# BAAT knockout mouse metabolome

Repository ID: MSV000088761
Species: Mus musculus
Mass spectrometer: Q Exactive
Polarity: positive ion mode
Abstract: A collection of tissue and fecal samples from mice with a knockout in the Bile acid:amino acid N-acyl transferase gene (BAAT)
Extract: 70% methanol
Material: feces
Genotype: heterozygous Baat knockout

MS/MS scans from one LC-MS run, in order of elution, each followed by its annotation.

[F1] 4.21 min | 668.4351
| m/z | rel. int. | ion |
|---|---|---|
| 70.065 | 65 | C4H8N+ |
| 71.996 | 4 |  |
| 72.081 | 54 | C4H10N+ |
| 84.044 | 5 | C4H6NO+ |
| 84.081 | 6 | C5H10N+ |
| 86.096 | 85 | C5H12N+ |
| 95.894 | 5 |  |
| 130.050 | 15 | C5H8NO3+ |
| 147.076 | 20 | C5H11N2O3+ |
| 185.165 | 34 | C10H21N2O+ |
| 213.160 | 37 | C11H21N2O2+ |
| 244.106 | 9 |  |
| 244.129 | 100 | C10H18N3O4+ |
| 326.243 | 34 | C17H32N3O3+ |
| 350.681 | 5 |  |
| 378.409 | 6 | C26H52N+ |
| 425.312 | 10 |  |
Assignment: Ion C32H58N7O8+, likely [M+H]+ of C32H57N7O8; structure open.

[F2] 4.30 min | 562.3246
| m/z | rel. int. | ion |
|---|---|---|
| 60.044 | 3 |  |
| 69.101 | 3 |  |
| 70.065 | 100 | C4H8N+ |
| 72.081 | 7 | C4H10N+ |
| 86.096 | 28 | C5H12N+ |
| 119.881 | 4 |  |
| 120.081 | 37 | C8H10N+ |
| 157.097 | 11 | C7H13N2O2+ |
| 185.092 | 10 | C8H13N2O3+ |
| 215.139 | 63 | C10H19N2O3+ |
| 233.165 | 9 | C14H21N2O+ |
| 258.957 | 4 |  |
| 284.161 | 8 | C13H22N3O4+ |
| 302.171 | 26 | C13H24N3O5+ |
| 398.428 | 4 |  |
| 495.497 | 4 |  |
Assignment: Ion C28H44N5O7+, likely [M+H]+ of C28H43N5O7; structure open. Likely class: Polypeptides.

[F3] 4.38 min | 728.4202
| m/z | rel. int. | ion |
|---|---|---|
| 69.070 | 4 | C5H9+ |
| 70.065 | 48 | C4H8N+ |
| 72.081 | 10 | C4H10N+ |
| 84.044 | 4 | C4H6NO+ |
| 86.096 | 100 | C5H12N+ |
| 115.848 | 4 |  |
| 151.062 | 4 | C6H7N4O+ |
| 187.111 | 4 | C13H15O+ |
| 201.123 | 40 | C9H17N2O3+ |
| 217.118 | 12 | C9H17N2O4+ |
| 219.104 | 5 |  |
| 229.119 | 22 | C10H17N2O4+ |
| 300.155 | 5 | C13H22N3O5+ |
| 342.202 | 11 | C16H28N3O5+ |
| 399.223 | 8 |  |
| 410.799 | 4 |  |
| 413.239 | 24 |  |
| 484.313 | 6 |  |
| 512.307 | 18 |  |
| 589.797 | 5 |  |
| 719.961 | 5 |  |
Assignment: Ion C33H58N7O11+, likely [M+H]+ of C33H57N7O11; structure open. Likely class: Polypeptides.

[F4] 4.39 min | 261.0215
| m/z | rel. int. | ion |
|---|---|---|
| 65.039 | 3 | C5H5+ |
| 81.070 | 4 |  |
| 86.060 | 4 |  |
| 86.096 | 16 |  |
| 87.100 | 9 |  |
| 109.028 | 9 | C6H5O2+ |
| 115.054 | 20 | C9H7+ |
| 121.028 | 6 | C7H5O2+ |
| 141.070 | 65 | C11H9+ |
| 151.054 | 7 | C12H7+ |
| 152.062 | 4 |  |
| 153.001 | 17 | C7H5O2S+ |
| 153.070 | 5 | C12H9+ |
| 153.931 | 3 |  |
| 168.057 | 5 |  |
| 169.065 | 24 | C12H9O+ |
| 187.023 | 4 |  |
| 197.060 | 11 | C13H9O2+ |
| 245.956 | 3 |  |
| 261.021 | 100 | precursor |
Assignment: Level 4: C13H9O4S+.

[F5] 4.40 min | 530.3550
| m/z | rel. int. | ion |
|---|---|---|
| 55.055 | 5 | C4H7+ |
| 60.045 | 4 |  |
| 70.065 | 10 | C4H8N+ |
| 72.081 | 56 | C4H10N+ |
| 86.096 | 100 | C5H12N+ |
| 87.055 | 5 | C3H7N2O+ |
| 98.050 | 3 |  |
| 114.091 | 5 | C6H12NO+ |
| 159.113 | 36 | C7H15N2O2+ |
| 168.010 | 3 |  |
| 169.098 | 4 |  |
| 185.165 | 19 | C10H21N2O+ |
| 187.108 | 22 | C8H15N2O3+ |
| 202.892 | 3 |  |
| 213.159 | 19 | C11H21N2O2+ |
| 231.170 | 6 | C11H23N2O3+ |
| 282.182 | 9 | C14H24N3O3+ |
| 300.192 | 15 | C14H26N3O4+ |
| 314.256 | 4 |  |
| 318.202 | 9 | C14H28N3O5+ |
| 353.256 | 5 |  |
| 381.248 | 14 |  |
| 399.260 | 6 | C19H35N4O5+ |
| 407.970 | 3 |  |
| 530.353 | 6 | precursor |
Assignment: Ion C25H48N5O7+, likely [M+H]+ of C25H47N5O7; structure open. Likely class: Carboxylic acids and derivatives.

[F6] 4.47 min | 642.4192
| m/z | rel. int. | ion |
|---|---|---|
| 59.006 | 3 |  |
| 69.070 | 6 | C5H9+ |
| 70.065 | 9 | C4H8N+ |
| 72.081 | 14 | C4H10N+ |
| 82.980 | 4 |  |
| 84.044 | 13 | C4H6NO+ |
| 86.096 | 100 | C5H12N+ |
| 91.054 | 4 |  |
| 98.060 | 4 | C5H8NO+ |
| 99.857 | 4 |  |
| 101.071 | 6 | C4H9N2O+ |
| 110.071 | 6 | C5H8N3+ |
| 118.086 | 7 | C5H12NO2+ |
| 119.066 | 4 |  |
| 136.067 | 4 |  |
| 136.076 | 19 | C8H10NO+ |
| 157.134 | 18 | C8H17N2O+ |
| 182.128 | 8 | C9H16N3O+ |
| 183.113 | 4 |  |
| 185.128 | 13 | C9H17N2O2+ |
| 200.141 | 5 |  |
| 242.150 | 15 | C11H20N3O3+ |
| 298.211 | 6 |  |
| 345.212 | 7 | C15H29N4O5+ |
| 357.984 | 4 |  |
| 387.183 | 4 |  |
| 426.272 | 9 | C20H36N5O5+ |
| 497.345 | 7 | C24H45N6O5+ |
| 525.341 | 12 |  |
Assignment: Ion C30H56N7O8+, likely [M+H]+ of C30H55N7O8; structure open. Likely class: Carboxylic acids and derivatives.

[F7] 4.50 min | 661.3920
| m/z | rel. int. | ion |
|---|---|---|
| 55.054 | 6 | C4H7+ |
| 60.044 | 4 | C2H6NO+ |
| 70.065 | 91 | C4H8N+ |
| 72.081 | 30 | C4H10N+ |
| 84.081 | 6 | C5H10N+ |
| 86.096 | 39 | C5H12N+ |
| 103.925 | 4 |  |
| 120.081 | 100 | C8H10N+ |
| 153.180 | 4 |  |
| 156.053 | 4 |  |
| 157.097 | 8 | C7H13N2O2+ |
| 187.107 | 6 | C8H15N2O3+ |
| 215.139 | 63 | C10H19N2O3+ |
| 233.164 | 25 | C14H21N2O+ |
| 261.160 | 21 | C15H21N2O2+ |
| 302.172 | 22 | C13H24N3O5+ |
| 360.226 | 5 |  |
| 447.260 | 13 | C23H35N4O5+ |
| 661.391 | 8 | precursor |
Assignment: Ion C33H53N6O8+, likely [M+H]+ of C33H52N6O8; structure open. Likely class: Polypeptides.
Possible structures for C33H52N6O8 [M+H]+ (probability): 0.14 CC(C)CC(NC(=O)C(N)Cc1ccccc1)C(=O)NC(C(=O)NC(CO)C(=O)N1CCCC1C(=O)NC(C(=O)O)C(C)C)C(C)C (in silico) | 0.86 other

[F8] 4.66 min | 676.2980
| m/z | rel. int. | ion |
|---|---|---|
| 60.045 | 3 |  |
| 70.065 | 3 |  |
| 84.044 | 3 |  |
| 86.096 | 3 |  |
| 87.055 | 3 |  |
| 102.055 | 5 | C4H8NO2+ |
| 120.081 | 100 | C8H10N+ |
| 144.081 | 3 |  |
| 162.092 | 2 |  |
| 166.086 | 3 |  |
| 207.113 | 14 | C11H15N2O2+ |
| 235.107 | 11 | C12H15N2O3+ |
| 249.123 | 7 | C13H17N2O3+ |
| 277.118 | 9 | C14H17N2O4+ |
| 346.139 | 5 | C17H20N3O5+ |
| 364.150 | 6 | C17H22N3O6+ |
| 400.187 | 4 |  |
| 465.212 | 4 |  |
| 493.207 | 4 |  |
| 511.214 | 3 |  |
Assignment: Ion C35H42N5O9+, likely [M+H]+ of C35H41N5O9; structure open. Likely class: Carboxylic acids and derivatives.
Possible structures for C35H41N5O9 [M+H]+ (probability): 0.19 NC(Cc1ccccc1)C(=O)NC(CCC(=O)O)C(=O)NC(CO)C(=O)NC(Cc1ccccc1)C(=O)NC(Cc1ccccc1)C(=O)O (in silico) | 0.03 NC(CO)C(=O)NC(Cc1ccccc1)C(=O)NC(CCC(=O)O)C(=O)NC(Cc1ccccc1)C(=O)NC(Cc1ccccc1)C(=O)O (in silico) | 0.78 other

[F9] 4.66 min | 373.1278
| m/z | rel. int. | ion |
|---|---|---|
| 55.018 | 4 |  |
| 64.039 | 3 |  |
| 81.070 | 4 | C6H9+ |
| 107.085 | 4 |  |
| 109.101 | 4 |  |
| 137.060 | 3 |  |
| 142.143 | 3 |  |
| 211.075 | 4 | C14H11O2+ |
| 239.070 | 7 | C15H11O3+ |
| 253.086 | 8 | C16H13O3+ |
| 267.947 | 4 |  |
| 271.097 | 32 | C16H15O4+ |
| 281.081 | 23 | C17H13O4+ |
| 298.084 | 5 |  |
| 313.107 | 50 | C18H17O5+ |
| 355.118 | 100 | C20H19O6+ |
| 373.128 | 7 | precursor |
Assignment: Ion formula C20H21O7+; adduct and structure open.

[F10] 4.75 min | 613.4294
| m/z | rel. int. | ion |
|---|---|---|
| 55.055 | 10 | C4H7+ |
| 70.065 | 17 | C4H8N+ |
| 70.930 | 7 |  |
| 72.081 | 99 | C4H10N+ |
| 75.026 | 10 |  |
| 86.096 | 100 | C5H12N+ |
| 97.010 | 8 |  |
| 107.002 | 8 |  |
| 120.081 | 9 | C8H10N+ |
| 126.022 | 13 |  |
| 157.134 | 67 | C8H17N2O+ |
| 171.149 | 14 | C9H19N2O+ |
| 185.129 | 74 | C9H17N2O2+ |
| 185.165 | 12 | C10H21N2O+ |
| 199.144 | 13 | C10H19N2O2+ |
| 202.216 | 8 | C12H28NO+ |
| 213.160 | 12 | C11H21N2O2+ |
| 284.197 | 52 | C14H26N3O3+ |
| 355.272 | 10 |  |
| 383.264 | 34 | C19H35N4O4+ |
| 419.504 | 9 |  |
| 425.513 | 9 |  |
| 448.823 | 8 |  |
| 462.268 | 19 |  |
| 480.272 | 15 |  |
| 584.921 | 9 |  |
Assignment: Ion C30H57N6O7+, likely [M+H]+ of C30H56N6O7; structure open. Likely class: Carboxylic acids and derivatives.

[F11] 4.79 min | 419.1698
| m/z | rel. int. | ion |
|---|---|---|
| 57.070 | 56 | C4H9+ |
| 71.086 | 100 | C5H11+ |
| 85.101 | 56 | C6H13+ |
| 95.049 | 14 | C6H7O+ |
| 115.054 | 6 | C9H7+ |
| 123.044 | 14 | C7H7O2+ |
| 127.148 | 8 | C9H19+ |
| 128.062 | 8 |  |
| 129.070 | 10 | C10H9+ |
| 131.086 | 12 | C10H11+ |
| 139.039 | 5 | C7H7O3+ |
| 141.070 | 11 | C11H9+ |
| 143.085 | 6 | C11H11+ |
| 144.057 | 8 |  |
| 149.024 | 85 | C8H5O3+ |
| 151.039 | 10 | C8H7O3+ |
| 156.057 | 5 |  |
| 157.066 | 8 | C11H9O+ |
| 159.080 | 20 | C11H11O+ |
| 167.070 | 9 | C9H11O3+ |
| 168.041 | 8 |  |
| 170.073 | 22 | C12H10O+• |
| 171.066 | 5 | C8H11O4+ |
| 171.079 | 6 |  |
| 183.066 | 32 | C9H11O4+ |
| 187.075 | 20 | C12H11O2+ |
| 198.068 | 6 |  |
| 203.070 | 13 | C12H11O3+ |
| 216.078 | 11 | C13H12O3+• |
| 217.086 | 24 | C13H13O3+ |
| 218.094 | 18 | C13H14O3+• |
| 219.102 | 50 | C13H15O3+ |
| 231.101 | 41 | C14H15O3+ |
| 337.106 | 7 | C20H17O5+ |
| 369.132 | 9 | C21H21O6+ |
| 401.160 | 83 | C22H25O7+ |
Assignment: Ion formula C22H27O8+; adduct and structure open.

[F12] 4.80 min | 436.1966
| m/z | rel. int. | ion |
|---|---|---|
| 58.065 | 10 |  |
| 95.049 | 12 | C6H7O+ |
| 115.055 | 5 | C9H7+ |
| 123.044 | 6 | C7H7O2+ |
| 124.039 | 6 |  |
| 129.070 | 7 | C10H9+ |
| 131.086 | 8 | C10H11+ |
| 151.039 | 5 | C8H7O3+ |
| 155.071 | 6 | C8H11O3+ |
| 159.080 | 8 | C11H11O+ |
| 167.071 | 5 | C9H11O3+ |
| 170.072 | 17 | C12H10O+• |
| 171.081 | 8 | C12H11O+ |
| 183.065 | 20 | C9H11O4+ |
| 187.075 | 16 | C12H11O2+ |
| 203.070 | 12 | C12H11O3+ |
| 216.077 | 9 |  |
| 217.086 | 19 | C13H13O3+ |
| 218.094 | 11 | C13H14O3+• |
| 219.101 | 26 | C13H15O3+ |
| 231.102 | 33 | C14H15O3+ |
| 319.226 | 7 |  |
| 401.160 | 100 | C22H25O7+ |
| 419.168 | 13 |  |
Assignment: Ion C22H30NO8+, likely [M+NH4]+ of C22H26O8; structure open.
